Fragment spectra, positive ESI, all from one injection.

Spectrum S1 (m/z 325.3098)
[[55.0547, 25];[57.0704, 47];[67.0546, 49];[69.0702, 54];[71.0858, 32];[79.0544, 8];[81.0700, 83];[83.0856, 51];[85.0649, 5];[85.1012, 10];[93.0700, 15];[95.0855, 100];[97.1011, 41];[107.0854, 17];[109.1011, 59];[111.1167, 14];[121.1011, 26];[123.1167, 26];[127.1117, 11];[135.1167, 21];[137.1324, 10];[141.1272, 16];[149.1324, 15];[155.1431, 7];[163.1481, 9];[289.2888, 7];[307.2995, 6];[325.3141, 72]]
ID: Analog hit: FA 22:1 | [M+H]+ | delta -14.0157 | -CH2. Formula C21H40O2, [M+H]+. Likely change: one CH2 fewer (demethylated form or lower homolog). Eluted at 6.9 min.
Peaks: 55.0547 C4H7+; 57.0704 C4H9+; 67.0546 C5H7+; 69.0702 C5H9+; 71.0858 C5H11+; 79.0544 C6H7+; 81.0700 C6H9+; 83.0856 C6H11+; 85.0649 C5H9O+; 85.1012 C6H13+; 93.0700 C7H9+; 95.0855 C7H11+; 97.1011 C7H13+; 107.0854 C8H11+; 109.1011 C8H13+; 111.1167 C8H15+; 123.1167 C9H15+; 127.1117 C8H15O+ (C13H26O lost); 137.1324 C10H17+ (C11H24O2 lost); 149.1324 C11H17+ (C10H24O2 lost); 163.1481 C12H19+ (C9H22O2 lost); 289.2888 C21H37+ (2 H2O lost); 307.2995 C21H39O+ (H2O lost)

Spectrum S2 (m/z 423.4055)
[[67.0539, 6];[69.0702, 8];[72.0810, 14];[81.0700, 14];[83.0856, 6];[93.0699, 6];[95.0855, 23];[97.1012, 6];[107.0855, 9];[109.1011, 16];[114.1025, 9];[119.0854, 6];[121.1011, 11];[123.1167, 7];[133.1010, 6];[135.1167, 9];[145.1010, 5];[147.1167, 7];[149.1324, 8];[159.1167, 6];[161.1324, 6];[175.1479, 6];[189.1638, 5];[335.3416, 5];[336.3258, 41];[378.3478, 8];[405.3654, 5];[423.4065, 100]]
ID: Ion C25H51N4O+, likely [M+H]+ of C25H50N4O; structure open. Eluted at 7.0 min.
Peaks: 67.0539 C5H7+; 69.0702 C5H9+; 72.0810 C4H10N+; 81.0700 C6H9+; 83.0856 C6H11+; 93.0699 C7H9+; 95.0855 C7H11+; 97.1012 C7H13+; 107.0855 C8H11+; 109.1011 C8H13+; 114.1025 C5H12N3+; 119.0854 C9H11+; 123.1167 C9H15+; 133.1010 C10H13+; 145.1010 C11H13+; 147.1167 C11H15+; 149.1324 C11H17+; 159.1167 C12H15+; 161.1324 C12H17+; 175.1479 C13H19+; 189.1638 C14H21+; 335.3416 C22H43N2+ (C3H8N2O lost); 336.3258 C22H42NO+ (C3H9N3 lost); 378.3478 C23H44N3O+ (C2H7N lost); 423.4065 C25H51N4O+ precursor

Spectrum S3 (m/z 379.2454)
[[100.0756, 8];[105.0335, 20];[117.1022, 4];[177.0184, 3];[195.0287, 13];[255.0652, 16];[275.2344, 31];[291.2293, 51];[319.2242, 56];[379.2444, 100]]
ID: Ion C20H36NaO5+, likely [M+Na]+ of C20H36O5; structure open. Eluted at 7.0 min.
Peaks: 105.0335 C7H5O+; 275.2344 C17H32NaO+ (C3H4O4 lost); 291.2293 C17H32NaO2+ (C3H4O3 lost); 319.2242 C18H32NaO3+ (C2H4O2 lost); 379.2444 C20H36NaO5+ precursor

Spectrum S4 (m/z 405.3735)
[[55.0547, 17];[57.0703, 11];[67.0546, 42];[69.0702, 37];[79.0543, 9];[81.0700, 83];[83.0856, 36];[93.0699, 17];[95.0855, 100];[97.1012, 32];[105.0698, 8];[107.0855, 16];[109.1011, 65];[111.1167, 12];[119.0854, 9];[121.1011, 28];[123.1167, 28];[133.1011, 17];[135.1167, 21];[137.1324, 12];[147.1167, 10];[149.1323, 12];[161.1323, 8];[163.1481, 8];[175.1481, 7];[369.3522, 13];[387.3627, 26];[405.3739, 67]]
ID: Composition C27H49O2+; not identified further. Class: Fatty Acyls. Eluted at 7.0 min.
Peaks: 55.0547 C4H7+; 57.0703 C4H9+; 67.0546 C5H7+; 69.0702 C5H9+; 79.0543 C6H7+; 81.0700 C6H9+; 83.0856 C6H11+; 93.0699 C7H9+; 95.0855 C7H11+; 97.1012 C7H13+; 105.0698 C8H9+; 107.0855 C8H11+; 109.1011 C8H13+; 111.1167 C8H15+; 119.0854 C9H11+; 123.1167 C9H15+; 133.1011 C10H13+; 137.1324 C10H17+; 147.1167 C11H15+; 149.1323 C11H17+; 161.1323 C12H17+; 163.1481 C12H19+; 175.1481 C13H19+; 369.3522 C27H45+ (2 H2O lost); 387.3627 C27H47O+ (H2O lost); 405.3739 C27H49O2+ precursor

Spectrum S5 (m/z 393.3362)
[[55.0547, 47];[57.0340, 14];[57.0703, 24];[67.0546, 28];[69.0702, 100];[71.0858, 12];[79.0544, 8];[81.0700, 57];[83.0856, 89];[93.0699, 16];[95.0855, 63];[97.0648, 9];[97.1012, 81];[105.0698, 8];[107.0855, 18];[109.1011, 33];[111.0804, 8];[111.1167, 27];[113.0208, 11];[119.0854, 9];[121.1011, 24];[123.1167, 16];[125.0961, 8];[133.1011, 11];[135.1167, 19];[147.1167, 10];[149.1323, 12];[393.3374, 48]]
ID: Composition C25H45O3+; not identified further. Class: Glycerolipids. Eluted at 7.0 min.
Peaks: 55.0547 C4H7+; 57.0340 C3H5O+; 57.0703 C4H9+; 67.0546 C5H7+; 69.0702 C5H9+; 71.0858 C5H11+; 79.0544 C6H7+; 81.0700 C6H9+; 83.0856 C6H11+; 93.0699 C7H9+; 95.0855 C7H11+; 97.0648 C6H9O+; 97.1012 C7H13+; 105.0698 C8H9+; 107.0855 C8H11+; 109.1011 C8H13+; 111.0804 C7H11O+; 111.1167 C8H15+; 119.0854 C9H11+; 123.1167 C9H15+; 125.0961 C8H13O+; 133.1011 C10H13+; 147.1167 C11H15+; 149.1323 C11H17+; 393.3374 C25H45O3+ precursor

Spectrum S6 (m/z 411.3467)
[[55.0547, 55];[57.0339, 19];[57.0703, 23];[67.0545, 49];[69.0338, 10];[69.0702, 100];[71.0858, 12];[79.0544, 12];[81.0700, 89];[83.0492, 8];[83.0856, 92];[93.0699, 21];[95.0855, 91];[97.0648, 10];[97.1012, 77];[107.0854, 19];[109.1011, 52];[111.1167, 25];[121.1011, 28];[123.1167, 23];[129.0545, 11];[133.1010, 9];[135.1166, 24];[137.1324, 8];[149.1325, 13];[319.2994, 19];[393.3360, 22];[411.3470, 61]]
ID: Composition C25H47O4+; not identified further. Eluted at 7.0 min.
Peaks: 55.0547 C4H7+; 57.0339 C3H5O+; 57.0703 C4H9+; 67.0545 C5H7+; 69.0338 C4H5O+; 69.0702 C5H9+; 71.0858 C5H11+; 79.0544 C6H7+; 81.0700 C6H9+; 83.0492 C5H7O+; 83.0856 C6H11+; 93.0699 C7H9+; 95.0855 C7H11+; 97.0648 C6H9O+; 97.1012 C7H13+; 107.0854 C8H11+; 109.1011 C8H13+; 111.1167 C8H15+; 123.1167 C9H15+; 129.0545 C6H9O3+; 133.1010 C10H13+; 137.1324 C10H17+; 149.1325 C11H17+; 319.2994 C22H39O+ (C3H8O3 lost); 393.3360 C25H45O3+ (H2O lost); 411.3470 C25H47O4+ precursor

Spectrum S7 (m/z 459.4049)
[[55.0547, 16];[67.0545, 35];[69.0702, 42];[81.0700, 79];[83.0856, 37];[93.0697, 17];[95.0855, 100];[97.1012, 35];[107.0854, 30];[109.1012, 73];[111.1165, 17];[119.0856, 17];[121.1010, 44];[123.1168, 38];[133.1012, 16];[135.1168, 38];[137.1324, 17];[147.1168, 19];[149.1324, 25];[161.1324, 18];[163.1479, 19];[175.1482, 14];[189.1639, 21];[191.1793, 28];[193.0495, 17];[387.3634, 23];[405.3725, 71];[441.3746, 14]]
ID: Ion C27H55O5+, likely [M+H]+ of C27H54O5; structure open. Eluted at 7.0 min.
Peaks: 55.0547 C4H7+; 67.0545 C5H7+; 69.0702 C5H9+; 81.0700 C6H9+; 83.0856 C6H11+; 93.0697 C7H9+; 95.0855 C7H11+; 97.1012 C7H13+; 107.0854 C8H11+; 109.1012 C8H13+; 111.1165 C8H15+; 119.0856 C9H11+; 123.1168 C9H15+; 133.1012 C10H13+; 137.1324 C10H17+; 147.1168 C11H15+; 149.1324 C11H17+; 161.1324 C12H17+; 163.1479 C12H19+; 175.1482 C13H19+; 189.1639 C14H21+; 191.1793 C14H23+; 405.3725 C27H49O2+ (3 H2O lost)

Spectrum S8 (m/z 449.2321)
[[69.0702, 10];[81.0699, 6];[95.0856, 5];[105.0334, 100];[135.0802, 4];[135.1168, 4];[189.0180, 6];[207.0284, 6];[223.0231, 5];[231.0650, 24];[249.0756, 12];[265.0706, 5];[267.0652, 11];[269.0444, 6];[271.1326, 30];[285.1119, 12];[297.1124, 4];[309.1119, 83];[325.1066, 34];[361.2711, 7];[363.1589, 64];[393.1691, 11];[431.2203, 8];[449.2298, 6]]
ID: Composition C28H33O5+; not identified further. Class: Benzene and substituted derivatives. Eluted at 7.0 min.
Peaks: 69.0702 C5H9+; 81.0699 C6H9+; 95.0856 C7H11+; 105.0334 C7H5O+; 135.0802 C9H11O+; 207.0284 C10H7O5+; 231.0650 C13H11O4+; 249.0756 C13H13O5+; 267.0652 C16H11O4+ (C12H22O lost); 269.0444 C15H9O5+ (C13H24 lost); 271.1326 C17H19O3+ (C11H14O2 lost); 285.1119 C17H17O4+ (C11H16O lost); 297.1124 C18H17O4+ (C10H16O lost); 309.1119 C19H17O4+ (C9H16O lost); 325.1066 C19H17O5+ (C9H16 lost); 363.1589 C23H23O4+ (C5H10O lost); 393.1691 C24H25O5+ (C4H8 lost); 431.2203 C28H31O4+ (H2O lost); 449.2298 C28H33O5+ precursor

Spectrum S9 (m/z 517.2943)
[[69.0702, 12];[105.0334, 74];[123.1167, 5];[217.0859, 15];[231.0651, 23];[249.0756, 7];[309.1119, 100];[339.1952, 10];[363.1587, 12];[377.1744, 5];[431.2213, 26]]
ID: Composition C33H41O5+; not identified further. Eluted at 7.0 min.
Peaks: 69.0702 C5H9+; 105.0334 C7H5O+; 123.1167 C9H15+; 217.0859 C13H13O3+; 231.0651 C13H11O4+; 249.0756 C13H13O5+; 309.1119 C19H17O4+; 339.1952 C22H27O3+ (C11H14O2 lost); 363.1587 C23H23O4+ (C10H18O lost); 377.1744 C24H25O4+ (C9H16O lost); 431.2213 C28H31O4+ (C5H10O lost)

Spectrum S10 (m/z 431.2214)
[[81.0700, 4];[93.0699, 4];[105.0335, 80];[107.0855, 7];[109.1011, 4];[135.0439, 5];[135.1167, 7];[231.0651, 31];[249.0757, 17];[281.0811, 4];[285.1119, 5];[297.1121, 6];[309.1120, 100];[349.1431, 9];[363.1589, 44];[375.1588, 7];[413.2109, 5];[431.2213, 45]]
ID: Composition C28H31O4+; not identified further. Class: Benzene and substituted derivatives. Eluted at 7.0 min.
Peaks: 81.0700 C6H9+; 93.0699 C7H9+; 105.0335 C7H5O+; 107.0855 C8H11+; 109.1011 C8H13+; 135.0439 C8H7O2+; 231.0651 C13H11O4+; 281.0811 C17H13O4+ (C11H18 lost); 285.1119 C17H17O4+ (C11H14 lost); 297.1121 C18H17O4+ (C10H14 lost); 309.1120 C19H17O4+ (C9H14 lost); 349.1431 C22H21O4+ (C6H10 lost); 363.1589 C23H23O4+ (C5H8 lost); 375.1588 C24H23O4+ (C4H8 lost); 413.2109 C28H29O3+ (H2O lost); 431.2213 C28H31O4+ precursor

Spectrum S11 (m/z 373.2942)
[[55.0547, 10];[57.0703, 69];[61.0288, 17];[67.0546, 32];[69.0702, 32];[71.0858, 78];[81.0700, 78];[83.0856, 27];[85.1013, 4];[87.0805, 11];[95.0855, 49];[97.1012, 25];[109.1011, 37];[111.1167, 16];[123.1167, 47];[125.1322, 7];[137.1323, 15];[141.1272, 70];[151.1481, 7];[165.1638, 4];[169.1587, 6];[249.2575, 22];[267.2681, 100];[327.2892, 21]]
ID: Ion C21H41O5+, likely [M+H]+ of C21H40O5; structure open. Eluted at 7.1 min.
Peaks: 55.0547 C4H7+; 57.0703 C4H9+; 61.0288 C2H5O2+; 67.0546 C5H7+; 69.0702 C5H9+; 71.0858 C5H11+; 81.0700 C6H9+; 83.0856 C6H11+; 85.1013 C6H13+; 87.0805 C5H11O+; 95.0855 C7H11+; 97.1012 C7H13+; 109.1011 C8H13+; 111.1167 C8H15+; 123.1167 C9H15+; 125.1322 C9H17+; 137.1323 C10H17+; 141.1272 C9H17O+; 151.1481 C11H19+; 165.1638 C12H21+; 169.1587 C11H21O+; 249.2575 C18H33+ (C3H8O5 lost); 267.2681 C18H35O+ (C3H6O4 lost); 327.2892 C20H39O3+ (CH2O2 lost)

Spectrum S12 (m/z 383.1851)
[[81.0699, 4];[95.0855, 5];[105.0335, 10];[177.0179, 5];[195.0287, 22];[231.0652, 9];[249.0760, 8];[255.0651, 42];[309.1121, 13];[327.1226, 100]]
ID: Composition C23H27O5+; not identified further. Class: Benzene and substituted derivatives. Eluted at 7.1 min.
Peaks: 81.0699 C6H9+; 95.0855 C7H11+; 105.0335 C7H5O+; 177.0179 C9H5O4+; 195.0287 C9H7O5+ (C14H20 lost); 231.0652 C13H11O4+ (C10H16O lost); 249.0760 C13H13O5+ (C10H14 lost); 255.0651 C15H11O4+ (C8H16O lost); 309.1121 C19H17O4+ (C4H10O lost); 327.1226 C19H19O5+ (C4H8 lost)

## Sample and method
Source given for the study: environmental samples
MS platform: Q Exactive
Method: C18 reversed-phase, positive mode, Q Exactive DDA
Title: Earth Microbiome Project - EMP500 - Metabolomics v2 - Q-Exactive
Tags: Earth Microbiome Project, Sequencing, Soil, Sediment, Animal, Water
